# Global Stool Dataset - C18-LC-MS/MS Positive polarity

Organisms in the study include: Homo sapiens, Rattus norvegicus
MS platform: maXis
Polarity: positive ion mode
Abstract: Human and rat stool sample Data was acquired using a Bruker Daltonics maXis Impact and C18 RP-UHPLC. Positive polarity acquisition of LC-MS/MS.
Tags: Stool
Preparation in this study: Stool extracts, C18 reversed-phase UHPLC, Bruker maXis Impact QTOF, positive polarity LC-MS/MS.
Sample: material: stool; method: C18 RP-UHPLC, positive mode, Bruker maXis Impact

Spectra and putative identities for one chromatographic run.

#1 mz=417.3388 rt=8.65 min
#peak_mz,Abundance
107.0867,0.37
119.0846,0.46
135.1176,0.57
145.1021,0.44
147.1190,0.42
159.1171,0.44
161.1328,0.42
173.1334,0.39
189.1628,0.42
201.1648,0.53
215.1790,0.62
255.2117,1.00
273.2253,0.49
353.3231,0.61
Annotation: Ion formula C27H45O3+; adduct and structure open. Class: Steroids and steroid derivatives.
Structure candidates for C27H44O3 [M+H]+, most likely first: CC(C=O)CCC1OC2CC3C4CCC5CC(O)CCC5(C)C4CCC3(C)C2C1C (0.06) | CC(C)CC=CC(C(=O)O)C1CCC2C3CCC4CC(O)CCC4(C)C3CCC12C (in silico) (0.04) | none of these (0.90)
Peak assignments: m/z 107.0867 C8H11+ | m/z 119.0846 C9H11+ | m/z 135.1176 C10H15+ | m/z 145.1021 C11H13+ | m/z 147.1190 C11H15+ | m/z 159.1171 C12H15+ | m/z 161.1328 C12H17+ | m/z 173.1334 C13H17+ | m/z 189.1628 C14H21+ | m/z 201.1648 C15H21+ | m/z 215.1790 C16H23+ | m/z 255.2117 C19H27+ (C8H18O3 lost) | m/z 273.2253 C19H29O+ (C8H16O2 lost) | m/z 353.3231 C26H41+ (CH2O2 + H2O lost)

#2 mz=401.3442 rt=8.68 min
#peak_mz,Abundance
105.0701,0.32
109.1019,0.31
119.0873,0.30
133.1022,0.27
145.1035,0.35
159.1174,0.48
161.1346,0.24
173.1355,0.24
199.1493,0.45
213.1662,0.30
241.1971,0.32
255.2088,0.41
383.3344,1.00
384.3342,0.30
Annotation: Ion formula C27H45O2+; adduct and structure open. Class: Steroids and steroid derivatives.
Peak assignments: m/z 105.0701 C8H9+ | m/z 109.1019 C8H13+ | m/z 119.0873 C9H11+ | m/z 133.1022 C10H13+ | m/z 145.1035 C11H13+ | m/z 159.1174 C12H15+ | m/z 161.1346 C12H17+ | m/z 199.1493 C15H19+ | m/z 213.1662 C16H21+ (C11H24O2 lost) | m/z 241.1971 C18H25+ (C9H20O2 lost) | m/z 255.2088 C19H27+ (C8H18O2 lost) | m/z 383.3344 C27H43O+ (H2O lost)

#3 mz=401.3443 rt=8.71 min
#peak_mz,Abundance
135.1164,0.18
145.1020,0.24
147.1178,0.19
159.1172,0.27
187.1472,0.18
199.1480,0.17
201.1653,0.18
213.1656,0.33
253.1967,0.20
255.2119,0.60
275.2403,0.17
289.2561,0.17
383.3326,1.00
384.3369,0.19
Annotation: Ion formula C27H45O2+; adduct and structure open. Class: Steroids and steroid derivatives.
Peak assignments: m/z 135.1164 C10H15+ | m/z 145.1020 C11H13+ | m/z 147.1178 C11H15+ | m/z 159.1172 C12H15+ | m/z 187.1472 C14H19+ | m/z 199.1480 C15H19+ | m/z 201.1653 C15H21+ | m/z 213.1656 C16H21+ (C11H24O2 lost) | m/z 255.2119 C19H27+ (C8H18O2 lost) | m/z 275.2403 C19H31O+ (C8H14O lost) | m/z 289.2561 C20H33O+ (C7H12O lost) | m/z 383.3326 C27H43O+ (H2O lost)

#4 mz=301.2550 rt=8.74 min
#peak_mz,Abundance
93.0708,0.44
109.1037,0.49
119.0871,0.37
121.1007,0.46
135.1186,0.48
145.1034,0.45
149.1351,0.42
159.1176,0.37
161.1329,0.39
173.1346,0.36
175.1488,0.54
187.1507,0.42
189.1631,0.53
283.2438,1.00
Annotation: Ion formula C21H33O+; adduct and structure open. Class: Steroids and steroid derivatives.
Peak assignments: m/z 93.0708 C7H9+ | m/z 119.0871 C9H11+ (C12H22O lost) | m/z 121.1007 C9H13+ (C12H20O lost) | m/z 135.1186 C10H15+ (C11H18O lost) | m/z 145.1034 C11H13+ (C10H20O lost) | m/z 159.1176 C12H15+ (C9H18O lost) | m/z 161.1329 C12H17+ (C9H16O lost) | m/z 173.1346 C13H17+ (C8H16O lost) | m/z 175.1488 C13H19+ (C8H14O lost) | m/z 187.1507 C14H19+ (C7H14O lost) | m/z 189.1631 C14H21+ (C7H12O lost) | m/z 283.2438 C21H31+ (H2O lost)

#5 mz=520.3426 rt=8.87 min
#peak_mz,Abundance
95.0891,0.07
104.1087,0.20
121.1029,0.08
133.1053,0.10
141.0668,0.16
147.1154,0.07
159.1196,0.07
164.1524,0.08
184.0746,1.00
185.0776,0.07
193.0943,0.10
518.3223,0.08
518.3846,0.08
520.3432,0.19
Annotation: lysophosphatidylcholine; LPC 18:2; C26H50NO7P; [M+H]+.
Peak assignments: m/z 104.1087 C5H14NO+ | m/z 121.1029 C9H13+ | m/z 141.0668 C4H14O3P+ | m/z 520.3432 C26H51NO7P+ (precursor)

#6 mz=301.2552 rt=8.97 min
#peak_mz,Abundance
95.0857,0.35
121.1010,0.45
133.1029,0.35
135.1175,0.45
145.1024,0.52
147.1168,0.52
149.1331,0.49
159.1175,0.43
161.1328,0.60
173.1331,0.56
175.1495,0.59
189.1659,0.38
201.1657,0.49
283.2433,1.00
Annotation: Ion formula C21H33O+; adduct and structure open. Class: Steroids and steroid derivatives.
Peak assignments: m/z 95.0857 C7H11+ | m/z 121.1010 C9H13+ (C12H20O lost) | m/z 133.1029 C10H13+ (C11H20O lost) | m/z 135.1175 C10H15+ (C11H18O lost) | m/z 145.1024 C11H13+ (C10H20O lost) | m/z 147.1168 C11H15+ (C10H18O lost) | m/z 149.1331 C11H17+ (C10H16O lost) | m/z 159.1175 C12H15+ (C9H18O lost) | m/z 161.1328 C12H17+ (C9H16O lost) | m/z 173.1331 C13H17+ (C8H16O lost) | m/z 175.1495 C13H19+ (C8H14O lost) | m/z 189.1659 C14H21+ (C7H12O lost) | m/z 201.1657 C15H21+ (C6H12O lost) | m/z 283.2433 C21H31+ (H2O lost)

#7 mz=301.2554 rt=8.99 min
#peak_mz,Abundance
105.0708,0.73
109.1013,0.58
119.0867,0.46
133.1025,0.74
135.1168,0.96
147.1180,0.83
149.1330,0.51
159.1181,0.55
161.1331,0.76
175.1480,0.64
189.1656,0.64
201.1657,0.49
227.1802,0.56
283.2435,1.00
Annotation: Ion formula C21H33O+; adduct and structure open. Class: Steroids and steroid derivatives.
Peak assignments: m/z 105.0708 C8H9+ (C13H24O lost) | m/z 109.1013 C8H13+ (C13H20O lost) | m/z 119.0867 C9H11+ (C12H22O lost) | m/z 133.1025 C10H13+ (C11H20O lost) | m/z 135.1168 C10H15+ (C11H18O lost) | m/z 147.1180 C11H15+ (C10H18O lost) | m/z 149.1330 C11H17+ (C10H16O lost) | m/z 159.1181 C12H15+ (C9H18O lost) | m/z 161.1331 C12H17+ (C9H16O lost) | m/z 175.1480 C13H19+ (C8H14O lost) | m/z 189.1656 C14H21+ (C7H12O lost) | m/z 201.1657 C15H21+ (C6H12O lost) | m/z 227.1802 C17H23+ (C4H10O lost) | m/z 283.2435 C21H31+ (H2O lost)

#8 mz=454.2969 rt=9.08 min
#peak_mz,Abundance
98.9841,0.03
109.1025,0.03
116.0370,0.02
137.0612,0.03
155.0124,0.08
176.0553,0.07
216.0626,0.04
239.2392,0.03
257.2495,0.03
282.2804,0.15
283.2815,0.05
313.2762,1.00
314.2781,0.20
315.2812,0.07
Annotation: Lipid: LPE 16:0 (C21H44NO7P, [M+H]+). The spectrum gives chain length, not branching or attachment site.
Peak assignments: m/z 282.2804 C18H36NO+ (C3H9O6P lost) | m/z 313.2762 C19H37O3+ (C2H8NO4P lost)

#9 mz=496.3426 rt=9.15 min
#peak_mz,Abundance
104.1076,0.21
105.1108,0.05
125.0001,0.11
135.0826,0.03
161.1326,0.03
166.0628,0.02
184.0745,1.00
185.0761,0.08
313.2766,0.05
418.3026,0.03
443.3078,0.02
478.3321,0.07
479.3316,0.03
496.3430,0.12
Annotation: lysophosphatidylcholine; LPC 16:0; C24H50NO7P; [M+H]+.
Peak assignments: m/z 104.1076 C5H14NO+ | m/z 125.0001 C2H6O4P+ | m/z 313.2766 C19H37O3+ (C5H14NO4P lost) | m/z 478.3321 C24H49NO6P+ (H2O lost) | m/z 496.3430 C24H51NO7P+ (precursor)

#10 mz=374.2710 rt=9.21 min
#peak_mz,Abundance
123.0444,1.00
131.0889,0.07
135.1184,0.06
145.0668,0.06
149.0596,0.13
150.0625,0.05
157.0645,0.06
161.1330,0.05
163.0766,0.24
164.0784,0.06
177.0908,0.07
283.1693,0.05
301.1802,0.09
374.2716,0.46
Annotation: Ion formula C23H36NO3+; adduct and structure open. Class: Phenols.
Peak assignments: m/z 123.0444 C7H7O2+ | m/z 135.1184 C10H15+ | m/z 145.0668 C10H9O+ | m/z 149.0596 C9H9O2+ | m/z 157.0645 C11H9O+ | m/z 161.1330 C12H17+ | m/z 163.0766 C10H11O2+ | m/z 177.0908 C11H13O2+ (C12H23NO lost) | m/z 301.1802 C19H25O3+ (C4H11N lost) | m/z 374.2716 C23H36NO3+ (precursor)

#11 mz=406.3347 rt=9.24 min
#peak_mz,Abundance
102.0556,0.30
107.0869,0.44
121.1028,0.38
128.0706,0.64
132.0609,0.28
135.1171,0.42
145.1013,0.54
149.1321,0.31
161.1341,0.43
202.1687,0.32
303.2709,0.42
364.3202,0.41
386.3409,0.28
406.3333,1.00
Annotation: Best ion formula, uncertain: C25H44NO3+.
Peak assignments: m/z 102.0556 C4H8NO2+ | m/z 107.0869 C8H11+ | m/z 121.1028 C9H13+ | m/z 128.0706 C6H10NO2+ | m/z 135.1171 C10H15+ | m/z 145.1013 C11H13+ | m/z 149.1321 C11H17+ | m/z 161.1341 C12H17+ | m/z 303.2709 C21H35O+ (C4H9NO2 lost) | m/z 364.3202 C23H42NO2+ (C2H2O lost) | m/z 406.3333 C25H44NO3+ (precursor)

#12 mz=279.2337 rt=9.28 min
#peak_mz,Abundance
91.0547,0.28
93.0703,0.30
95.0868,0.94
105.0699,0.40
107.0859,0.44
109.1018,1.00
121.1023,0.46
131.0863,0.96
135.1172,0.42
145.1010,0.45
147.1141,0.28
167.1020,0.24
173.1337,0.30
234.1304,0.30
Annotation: Ion formula C18H31O2+; adduct and structure open.
Peak assignments: m/z 91.0547 C7H7+ (C11H24O2 lost) | m/z 93.0703 C7H9+ (C11H22O2 lost) | m/z 95.0868 C7H11+ (C11H20O2 lost) | m/z 105.0699 C8H9+ (C10H22O2 lost) | m/z 107.0859 C8H11+ (C10H20O2 lost) | m/z 109.1018 C8H13+ (C10H18O2 lost) | m/z 121.1023 C9H13+ (C9H18O2 lost) | m/z 131.0863 C10H11+ (C8H20O2 lost) | m/z 135.1172 C10H15+ (C8H16O2 lost) | m/z 145.1010 C11H13+ (C7H18O2 lost)

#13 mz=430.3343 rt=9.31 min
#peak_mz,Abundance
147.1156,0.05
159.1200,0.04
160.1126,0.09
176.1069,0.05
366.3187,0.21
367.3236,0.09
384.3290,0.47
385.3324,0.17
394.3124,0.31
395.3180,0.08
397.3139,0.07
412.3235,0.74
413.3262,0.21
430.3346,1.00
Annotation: Ion formula C27H44NO3+; adduct and structure open.
Peak assignments: m/z 147.1156 C11H15+ | m/z 160.1126 C11H14N+ | m/z 176.1069 C11H14NO+ | m/z 366.3187 C26H40N+ (CH2O2 + H2O lost) | m/z 384.3290 C26H42NO+ (CH2O2 lost) | m/z 394.3124 C27H40NO+ (2 H2O lost) | m/z 412.3235 C27H42NO2+ (H2O lost) | m/z 430.3346 C27H44NO3+ (precursor)

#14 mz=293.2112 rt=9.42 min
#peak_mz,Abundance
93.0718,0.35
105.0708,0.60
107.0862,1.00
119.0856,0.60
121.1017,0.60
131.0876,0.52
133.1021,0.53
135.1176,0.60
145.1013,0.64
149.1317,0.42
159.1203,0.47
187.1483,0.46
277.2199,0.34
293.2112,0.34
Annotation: Ion formula C18H29O3+; adduct and structure open.
Peak assignments: m/z 93.0718 C7H9+ | m/z 105.0708 C8H9+ (C10H20O3 lost) | m/z 107.0862 C8H11+ (C10H18O3 lost) | m/z 119.0856 C9H11+ (C9H18O3 lost) | m/z 121.1017 C9H13+ (C9H16O3 lost) | m/z 131.0876 C10H11+ (C8H18O3 lost) | m/z 133.1021 C10H13+ (C8H16O3 lost) | m/z 135.1176 C10H15+ (C8H14O3 lost) | m/z 145.1013 C11H13+ (C7H16O3 lost) | m/z 149.1317 C11H17+ (C7H12O3 lost) | m/z 187.1483 C14H19+ (C4H10O3 lost) | m/z 293.2112 C18H29O3+ (precursor)

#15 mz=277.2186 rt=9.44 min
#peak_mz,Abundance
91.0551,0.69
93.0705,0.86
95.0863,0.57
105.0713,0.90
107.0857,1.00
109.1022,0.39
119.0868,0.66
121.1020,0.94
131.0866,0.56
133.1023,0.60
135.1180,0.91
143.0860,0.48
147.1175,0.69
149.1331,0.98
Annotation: Ion formula C18H29O2+; adduct and structure open.
Peak assignments: m/z 91.0551 C7H7+ (C11H22O2 lost) | m/z 93.0705 C7H9+ (C11H20O2 lost) | m/z 95.0863 C7H11+ (C11H18O2 lost) | m/z 105.0713 C8H9+ (C10H20O2 lost) | m/z 107.0857 C8H11+ (C10H18O2 lost) | m/z 109.1022 C8H13+ (C10H16O2 lost) | m/z 119.0868 C9H11+ (C9H18O2 lost) | m/z 121.1020 C9H13+ (C9H16O2 lost) | m/z 131.0866 C10H11+ (C8H18O2 lost) | m/z 133.1023 C10H13+ (C8H16O2 lost) | m/z 135.1180 C10H15+ (C8H14O2 lost) | m/z 143.0860 C11H11+ (C7H18O2 lost) | m/z 147.1175 C11H15+ (C7H14O2 lost) | m/z 149.1331 C11H17+ (C7H12O2 lost)

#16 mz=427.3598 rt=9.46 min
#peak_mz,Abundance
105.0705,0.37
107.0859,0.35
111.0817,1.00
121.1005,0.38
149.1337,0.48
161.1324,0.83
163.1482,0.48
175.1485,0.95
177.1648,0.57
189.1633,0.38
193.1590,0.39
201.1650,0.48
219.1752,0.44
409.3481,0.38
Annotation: Ion formula C29H47O2+; adduct and structure open.
Peak assignments: m/z 105.0705 C8H9+ | m/z 107.0859 C8H11+ | m/z 111.0817 C7H11O+ | m/z 121.1005 C9H13+ | m/z 149.1337 C11H17+ | m/z 161.1324 C12H17+ | m/z 163.1482 C12H19+ | m/z 175.1485 C13H19+ | m/z 177.1648 C13H21+ | m/z 189.1633 C14H21+ | m/z 193.1590 C13H21O+ | m/z 201.1650 C15H21+ | m/z 219.1752 C15H23O+ | m/z 409.3481 C29H45O+ (H2O lost)

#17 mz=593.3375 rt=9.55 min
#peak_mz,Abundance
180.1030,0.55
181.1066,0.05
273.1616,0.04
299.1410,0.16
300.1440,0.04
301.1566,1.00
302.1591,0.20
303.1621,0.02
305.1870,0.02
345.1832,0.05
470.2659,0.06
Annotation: Ion C33H45N4O6+, likely [M+H]+ of C33H44N4O6; structure open. Class: Tetrapyrroles and derivatives.
Structure candidates for C33H44N4O6 [M+H]+, most likely first: Urobilinogen, CCC1=C(C)C(Cc2[nH]c(Cc3[nH]c(CC4NC(=O)C(C)=C4CC)c(C)c3CCC(=O)O)c(CCC(=O)O)c2C)NC1=O (0.45) | none of these (0.55)
Peak assignments: m/z 180.1030 C10H14NO2+ | m/z 273.1616 C16H21N2O2+

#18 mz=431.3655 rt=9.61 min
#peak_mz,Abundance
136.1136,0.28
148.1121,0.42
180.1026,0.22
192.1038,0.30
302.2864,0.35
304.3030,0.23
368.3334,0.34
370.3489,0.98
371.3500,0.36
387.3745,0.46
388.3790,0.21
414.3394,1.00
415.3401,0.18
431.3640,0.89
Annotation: Ion formula C27H47N2O2+; adduct and structure open.
Peak assignments: m/z 136.1136 C9H14N+ | m/z 148.1121 C10H14N+ | m/z 180.1026 C10H14NO2+ | m/z 192.1038 C11H14NO2+ | m/z 302.2864 C21H36N+ (C6H11NO2 lost) | m/z 304.3030 C21H38N+ (C6H9NO2 lost) | m/z 368.3334 C26H42N+ (CH5NO2 lost) | m/z 370.3489 C26H44N+ (CH3NO2 lost) | m/z 387.3745 C26H47N2+ (CO2 lost) | m/z 414.3394 C27H44NO2+ (NH3 lost) | m/z 431.3640 C27H47N2O2+ (precursor)

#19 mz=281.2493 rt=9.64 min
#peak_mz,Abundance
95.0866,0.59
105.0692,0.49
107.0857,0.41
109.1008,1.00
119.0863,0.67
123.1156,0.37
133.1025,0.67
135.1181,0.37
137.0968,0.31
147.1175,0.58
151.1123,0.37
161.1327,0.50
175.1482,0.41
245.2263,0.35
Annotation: Tentative: FA 18:2 (C18H32O2, [M+H]+). (fatty acid).
Peak assignments: m/z 95.0866 C7H11+ (C11H22O2 lost) | m/z 105.0692 C8H9+ (C10H24O2 lost) | m/z 107.0857 C8H11+ (C10H22O2 lost) | m/z 109.1008 C8H13+ (C10H20O2 lost) | m/z 119.0863 C9H11+ (C9H22O2 lost) | m/z 123.1156 C9H15+ (C9H18O2 lost) | m/z 133.1025 C10H13+ (C8H20O2 lost) | m/z 135.1181 C10H15+ (C8H18O2 lost) | m/z 137.0968 C9H13O+ (C9H20O lost) | m/z 147.1175 C11H15+ (C7H18O2 lost) | m/z 151.1123 C10H15O+ (C8H18O lost) | m/z 245.2263 C18H29+ (2 H2O lost)

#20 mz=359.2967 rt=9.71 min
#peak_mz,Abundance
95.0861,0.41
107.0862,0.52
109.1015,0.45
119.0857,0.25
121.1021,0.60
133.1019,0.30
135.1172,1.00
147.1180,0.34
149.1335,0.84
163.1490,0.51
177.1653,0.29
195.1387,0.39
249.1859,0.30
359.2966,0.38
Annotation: Ion formula C24H39O2+; adduct and structure open.
Peak assignments: m/z 95.0861 C7H11+ | m/z 107.0862 C8H11+ | m/z 109.1015 C8H13+ | m/z 119.0857 C9H11+ | m/z 121.1021 C9H13+ | m/z 133.1019 C10H13+ | m/z 135.1172 C10H15+ | m/z 147.1180 C11H15+ | m/z 149.1335 C11H17+ | m/z 163.1490 C12H19+ (C12H20O2 lost) | m/z 177.1653 C13H21+ (C11H18O2 lost) | m/z 195.1387 C12H19O2+ (C12H20 lost) | m/z 249.1859 C16H25O2+ (C8H14 lost) | m/z 359.2966 C24H39O2+ (precursor)

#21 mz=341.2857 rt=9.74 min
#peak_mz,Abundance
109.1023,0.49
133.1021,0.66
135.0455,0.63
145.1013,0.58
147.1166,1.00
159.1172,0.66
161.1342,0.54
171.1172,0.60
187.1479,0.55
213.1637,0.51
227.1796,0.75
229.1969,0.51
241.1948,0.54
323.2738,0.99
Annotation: Ion formula C24H37O+; adduct and structure open. Class: Steroids and steroid derivatives.
Peak assignments: m/z 109.1023 C8H13+ | m/z 133.1021 C10H13+ | m/z 145.1013 C11H13+ (C13H24O lost) | m/z 147.1166 C11H15+ (C13H22O lost) | m/z 159.1172 C12H15+ (C12H22O lost) | m/z 161.1342 C12H17+ (C12H20O lost) | m/z 171.1172 C13H15+ (C11H22O lost) | m/z 187.1479 C14H19+ (C10H18O lost) | m/z 213.1637 C16H21+ (C8H16O lost) | m/z 227.1796 C17H23+ (C7H14O lost) | m/z 229.1969 C17H25+ (C7H12O lost) | m/z 241.1948 C18H25+ (C6H12O lost) | m/z 323.2738 C24H35+ (H2O lost)

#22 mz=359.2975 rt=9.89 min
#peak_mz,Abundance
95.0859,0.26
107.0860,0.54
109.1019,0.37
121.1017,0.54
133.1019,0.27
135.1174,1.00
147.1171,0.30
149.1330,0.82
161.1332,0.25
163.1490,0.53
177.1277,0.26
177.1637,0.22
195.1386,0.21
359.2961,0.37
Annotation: Ion formula C24H39O2+; adduct and structure open. Class: Steroids and steroid derivatives. May be an in-source fragment.
Peak assignments: m/z 95.0859 C7H11+ | m/z 107.0860 C8H11+ | m/z 109.1019 C8H13+ | m/z 121.1017 C9H13+ | m/z 133.1019 C10H13+ | m/z 135.1174 C10H15+ | m/z 147.1171 C11H15+ | m/z 149.1330 C11H17+ | m/z 161.1332 C12H17+ (C12H22O2 lost) | m/z 163.1490 C12H19+ (C12H20O2 lost) | m/z 177.1277 C12H17O+ (C12H22O lost) | m/z 177.1637 C13H21+ (C11H18O2 lost) | m/z 195.1386 C12H19O2+ (C12H20 lost) | m/z 359.2961 C24H39O2+ (precursor)

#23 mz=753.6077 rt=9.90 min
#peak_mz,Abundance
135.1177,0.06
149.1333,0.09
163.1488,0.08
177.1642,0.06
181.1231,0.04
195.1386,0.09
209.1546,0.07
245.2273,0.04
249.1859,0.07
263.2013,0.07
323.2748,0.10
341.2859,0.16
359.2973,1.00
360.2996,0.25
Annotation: Ion formula C48H81O6+; adduct and structure open. Class: Steroids and steroid derivatives.
Peak assignments: m/z 135.1177 C10H15+ | m/z 149.1333 C11H17+ | m/z 163.1488 C12H19+ | m/z 177.1642 C13H21+ | m/z 195.1386 C12H19O2+ | m/z 209.1546 C13H21O2+ | m/z 245.2273 C18H29+ | m/z 249.1859 C16H25O2+ | m/z 263.2013 C17H27O2+ | m/z 323.2748 C24H35+ | m/z 341.2859 C24H37O+ | m/z 359.2973 C24H39O2+

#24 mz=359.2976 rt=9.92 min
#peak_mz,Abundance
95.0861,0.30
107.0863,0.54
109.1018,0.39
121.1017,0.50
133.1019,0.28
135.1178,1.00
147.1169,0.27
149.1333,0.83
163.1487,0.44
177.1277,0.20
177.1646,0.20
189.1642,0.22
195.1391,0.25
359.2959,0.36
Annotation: Ion formula C24H39O2+; adduct and structure open. Class: Steroids and steroid derivatives. May be an in-source fragment.
Peak assignments: m/z 95.0861 C7H11+ | m/z 107.0863 C8H11+ | m/z 109.1018 C8H13+ | m/z 121.1017 C9H13+ | m/z 133.1019 C10H13+ | m/z 135.1178 C10H15+ | m/z 147.1169 C11H15+ | m/z 149.1333 C11H17+ | m/z 163.1487 C12H19+ (C12H20O2 lost) | m/z 177.1277 C12H17O+ (C12H22O lost) | m/z 177.1646 C13H21+ (C11H18O2 lost) | m/z 189.1642 C14H21+ (C10H18O2 lost) | m/z 195.1391 C12H19O2+ (C12H20 lost) | m/z 359.2959 C24H39O2+ (precursor)

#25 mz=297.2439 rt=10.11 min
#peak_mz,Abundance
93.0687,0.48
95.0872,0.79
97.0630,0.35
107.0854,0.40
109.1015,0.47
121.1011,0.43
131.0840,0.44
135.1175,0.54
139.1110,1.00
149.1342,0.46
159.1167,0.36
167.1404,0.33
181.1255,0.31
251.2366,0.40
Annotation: Ion formula C18H33O3+; adduct and structure open.
Peak assignments: m/z 93.0687 C7H9+ | m/z 95.0872 C7H11+ | m/z 107.0854 C8H11+ (C10H22O3 lost) | m/z 109.1015 C8H13+ (C10H20O3 lost) | m/z 121.1011 C9H13+ (C9H20O3 lost) | m/z 135.1175 C10H15+ (C8H18O3 lost) | m/z 139.1110 C9H15O+ (C9H18O2 lost) | m/z 149.1342 C11H17+ (C7H16O3 lost) | m/z 159.1167 C12H15+ (C6H18O3 lost) | m/z 251.2366 C17H31O+ (CH2O2 lost)

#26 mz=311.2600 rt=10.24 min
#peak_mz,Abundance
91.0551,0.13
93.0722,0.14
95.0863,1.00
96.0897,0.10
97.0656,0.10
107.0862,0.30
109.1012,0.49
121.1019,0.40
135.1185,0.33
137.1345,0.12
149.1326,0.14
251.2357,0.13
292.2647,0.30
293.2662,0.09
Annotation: Ion formula C19H35O3+; adduct and structure open. Class: Fatty Acyls.
Peak assignments: m/z 91.0551 C7H7+ | m/z 95.0863 C7H11+ | m/z 97.0656 C6H9O+ | m/z 107.0862 C8H11+ | m/z 109.1012 C8H13+ | m/z 121.1019 C9H13+ (C10H22O3 lost) | m/z 135.1185 C10H15+ (C9H20O3 lost) | m/z 137.1345 C10H17+ (C9H18O3 lost) | m/z 149.1326 C11H17+ (C8H18O3 lost) | m/z 251.2357 C17H31O+ (C2H4O2 lost)

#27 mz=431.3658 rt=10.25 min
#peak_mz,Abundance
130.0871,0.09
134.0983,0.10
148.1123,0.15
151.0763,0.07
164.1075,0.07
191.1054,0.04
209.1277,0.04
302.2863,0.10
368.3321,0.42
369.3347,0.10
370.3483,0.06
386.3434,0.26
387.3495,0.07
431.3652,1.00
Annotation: Ion formula C27H47N2O2+; adduct and structure open.
Peak assignments: m/z 130.0871 C6H12NO2+ | m/z 134.0983 C9H12N+ | m/z 148.1123 C10H14N+ | m/z 151.0763 C9H11O2+ | m/z 164.1075 C10H14NO+ | m/z 191.1054 C12H15O2+ | m/z 209.1277 C11H17N2O2+ | m/z 302.2863 C21H36N+ (C6H11NO2 lost) | m/z 368.3321 C26H42N+ (CH5NO2 lost) | m/z 370.3483 C26H44N+ (CH3NO2 lost) | m/z 386.3434 C26H44NO+ (CH3NO lost) | m/z 431.3652 C27H47N2O2+ (precursor)

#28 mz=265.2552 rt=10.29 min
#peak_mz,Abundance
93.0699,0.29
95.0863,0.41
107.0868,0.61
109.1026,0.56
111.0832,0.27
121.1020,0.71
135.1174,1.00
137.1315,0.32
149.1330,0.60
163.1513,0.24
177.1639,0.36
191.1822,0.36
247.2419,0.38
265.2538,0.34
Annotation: Best ion formula, uncertain: C18H33O+.
Peak assignments: m/z 93.0699 C7H9+ (C11H24O lost) | m/z 95.0863 C7H11+ (C11H22O lost) | m/z 107.0868 C8H11+ (C10H22O lost) | m/z 109.1026 C8H13+ (C10H20O lost) | m/z 121.1020 C9H13+ (C9H20O lost) | m/z 135.1174 C10H15+ (C8H18O lost) | m/z 137.1315 C10H17+ (C8H16O lost) | m/z 149.1330 C11H17+ (C7H16O lost) | m/z 177.1639 C13H21+ (C5H12O lost) | m/z 191.1822 C14H23+ (C4H10O lost) | m/z 247.2419 C18H31+ (H2O lost) | m/z 265.2538 C18H33O+ (precursor)

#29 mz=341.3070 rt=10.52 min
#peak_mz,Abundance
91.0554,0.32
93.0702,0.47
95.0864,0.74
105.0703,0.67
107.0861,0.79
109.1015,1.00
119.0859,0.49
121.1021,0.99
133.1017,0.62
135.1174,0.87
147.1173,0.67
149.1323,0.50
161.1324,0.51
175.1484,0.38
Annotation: Ion formula C21H41O3+; adduct and structure open.
Peak assignments: m/z 91.0554 C7H7+ | m/z 93.0702 C7H9+ | m/z 95.0864 C7H11+ | m/z 105.0703 C8H9+ | m/z 107.0861 C8H11+ | m/z 109.1015 C8H13+ | m/z 119.0859 C9H11+ | m/z 121.1021 C9H13+ | m/z 133.1017 C10H13+ | m/z 135.1174 C10H15+ | m/z 147.1173 C11H15+ (C10H26O3 lost) | m/z 149.1323 C11H17+ (C10H24O3 lost) | m/z 161.1324 C12H17+ (C9H24O3 lost) | m/z 175.1484 C13H19+ (C8H22O3 lost)

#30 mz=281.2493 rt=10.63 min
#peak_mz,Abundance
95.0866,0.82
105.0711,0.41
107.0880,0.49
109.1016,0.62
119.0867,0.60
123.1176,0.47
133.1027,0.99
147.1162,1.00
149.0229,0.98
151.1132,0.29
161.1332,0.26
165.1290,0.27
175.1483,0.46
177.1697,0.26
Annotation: Ion formula C18H33O2+; adduct and structure open. Class: Fatty Acyls.
Peak assignments: m/z 95.0866 C7H11+ (C11H22O2 lost) | m/z 105.0711 C8H9+ (C10H24O2 lost) | m/z 109.1016 C8H13+ (C10H20O2 lost) | m/z 119.0867 C9H11+ (C9H22O2 lost) | m/z 123.1176 C9H15+ (C9H18O2 lost) | m/z 133.1027 C10H13+ (C8H20O2 lost) | m/z 147.1162 C11H15+ (C7H18O2 lost) | m/z 151.1132 C10H15O+ (C8H18O lost) | m/z 165.1290 C11H17O+ (C7H16O lost)

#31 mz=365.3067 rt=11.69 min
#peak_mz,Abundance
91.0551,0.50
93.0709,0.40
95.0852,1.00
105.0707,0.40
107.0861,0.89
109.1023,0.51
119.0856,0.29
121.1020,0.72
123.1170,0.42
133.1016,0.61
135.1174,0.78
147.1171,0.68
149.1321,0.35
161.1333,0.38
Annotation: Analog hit: Avocadene 2-acetate | C=CCCCCCCCCCCCC(O)CC(CO)OC(C)=O | [M+H-H2O]+ | delta +54.0470 | +C4H6. Ion formula C23H41O3+. The scaffold is a hypothesis.
Peak assignments: m/z 91.0551 C7H7+ | m/z 93.0709 C7H9+ | m/z 95.0852 C7H11+ | m/z 107.0861 C8H11+ | m/z 109.1023 C8H13+ | m/z 119.0856 C9H11+ | m/z 121.1020 C9H13+ | m/z 123.1170 C9H15+ | m/z 133.1016 C10H13+ | m/z 135.1174 C10H15+ | m/z 147.1171 C11H15+ | m/z 149.1321 C11H17+ | m/z 161.1333 C12H17+

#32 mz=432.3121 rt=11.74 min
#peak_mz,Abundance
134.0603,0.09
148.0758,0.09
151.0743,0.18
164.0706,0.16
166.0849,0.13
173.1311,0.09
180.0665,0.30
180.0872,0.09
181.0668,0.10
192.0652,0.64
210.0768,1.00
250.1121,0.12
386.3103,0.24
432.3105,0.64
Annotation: Ion formula C26H42NO4+; adduct and structure open.
Peak assignments: m/z 134.0603 C8H8NO+ | m/z 148.0758 C9H10NO+ | m/z 151.0743 C9H11O2+ | m/z 164.0706 C9H10NO2+ | m/z 180.0665 C9H10NO3+ | m/z 181.0668 C13H9O+ | m/z 192.0652 C10H10NO3+ | m/z 210.0768 C10H12NO4+ | m/z 386.3103 C25H40NO2+ (CH2O2 lost) | m/z 432.3105 C26H42NO4+ (precursor)

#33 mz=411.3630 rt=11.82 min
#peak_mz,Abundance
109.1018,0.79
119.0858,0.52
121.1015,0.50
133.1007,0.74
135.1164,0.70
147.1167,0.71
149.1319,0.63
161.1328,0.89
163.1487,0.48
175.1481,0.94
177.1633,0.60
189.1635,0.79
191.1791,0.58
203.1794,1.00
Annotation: Level 3: related to the [M+H-2H2O]+ ion of 5beta-Cholestane-3alpha,7alpha,26-triol, CC(CO)CCCC(C)C1CCC2C3C(O)CC4CC(O)CCC4(C)C3CCC12C, with +C2H2 (+26.0157 Da). That gives C29H47O+. Likely change: C2H2 more (two carbons and a double bond). Treat the relationship as a lead only.
Peak assignments: m/z 109.1018 C8H13+ | m/z 119.0858 C9H11+ | m/z 121.1015 C9H13+ | m/z 133.1007 C10H13+ | m/z 135.1164 C10H15+ | m/z 147.1167 C11H15+ | m/z 149.1319 C11H17+ | m/z 161.1328 C12H17+ | m/z 163.1487 C12H19+ | m/z 175.1481 C13H19+ | m/z 177.1633 C13H21+ | m/z 189.1635 C14H21+ | m/z 203.1794 C15H23+
